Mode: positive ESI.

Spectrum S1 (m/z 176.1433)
134.071 2
134.096 11 C9H12N+
135.103 2 C9H13N+•
136.022 1
136.087 2
146.877 1
153.937 5
160.112 1 C11H14N+
161.120 1 C11H15N+•
176.143 100 precursor
Annotation?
Composition C12H18N+; not identified further. Retention time: 549 s.

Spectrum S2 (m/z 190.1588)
134.096 3 C9H12N+
146.097 1 C10H12N+
148.087 3
148.112 15 C10H14N+
149.023 5
149.071 1
149.082 2
173.082 1
174.127 3 C12H16N+
190.159 100 precursor
Best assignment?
Composition C13H20N+; not identified further. Retention time: 529 s.

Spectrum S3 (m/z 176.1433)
107.073 1
134.072 1
134.096 11 C9H12N+
135.104 1
135.926 1
146.097 1 C10H12N+
153.937 2
160.111 1 C11H14N+
161.120 1
176.143 100 precursor
Which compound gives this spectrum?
Composition C12H18N+; not identified further. Retention time: 528 s.

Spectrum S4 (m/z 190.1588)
107.060 1
108.056 1
134.097 2 C9H12N+
148.087 3
148.112 17 C10H14N+
149.024 7
149.082 1
172.086 2
174.128 2 C12H16N+
190.159 100 precursor
What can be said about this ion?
Composition C13H20N+; not identified further. Retention time: 540 s.

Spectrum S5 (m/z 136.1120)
53.998 1
54.034 1 C3H4N+
55.040 1
68.050 1 C4H6N+
94.065 1 C6H8N+
95.060 3
109.076 1
121.089 7 C8H11N+•
136.112 100 precursor
Which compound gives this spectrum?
Composition C9H14N+; not identified further. Retention time: 566 s.

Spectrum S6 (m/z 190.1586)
148.112 18 C10H14N+
148.977 6
149.022 3
190.159 100 precursor
Which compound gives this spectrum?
Ion C13H20N+, likely [M+H]+ of C13H19N; structure open. Retention time: 724 s.

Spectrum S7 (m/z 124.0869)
83.060 6 C4H7N2+
84.045 3
84.056 2 C3H6N3+
107.060 3 C6H7N2+
124.087 100 precursor
Best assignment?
Composition C6H10N3+; not identified further. Likely class: Diazines. Retention time: 560 s.

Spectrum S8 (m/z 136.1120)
50.964 2
54.034 2 C3H4N+
91.055 2 C7H7+
109.076 3
121.089 4 C8H11N+•
136.112 100 precursor
Identity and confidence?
Composition C9H14N+; not identified further. Retention time: 576 s.

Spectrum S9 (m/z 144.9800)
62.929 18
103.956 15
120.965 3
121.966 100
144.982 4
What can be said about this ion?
No confident match or formula. Retention time: 528 s.

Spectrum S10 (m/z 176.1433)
121.088 1
134.071 1
134.096 13 C9H12N+
135.092 1
135.926 1
146.096 2 C10H12N+
153.937 2
160.112 2 C11H14N+
161.120 1
176.143 100 precursor
Which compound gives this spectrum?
Composition C12H18N+; not identified further. Retention time: 538 s.

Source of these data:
Species: Rattus
Instrument: Q Exactive
Preparation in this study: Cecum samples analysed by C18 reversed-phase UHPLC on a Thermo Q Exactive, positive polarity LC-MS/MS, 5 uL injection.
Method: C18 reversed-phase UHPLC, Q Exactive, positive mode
Material: cecum
Title: SEED - Rat Cecum
Tags: SEED, CMI, rat, cecum
Repository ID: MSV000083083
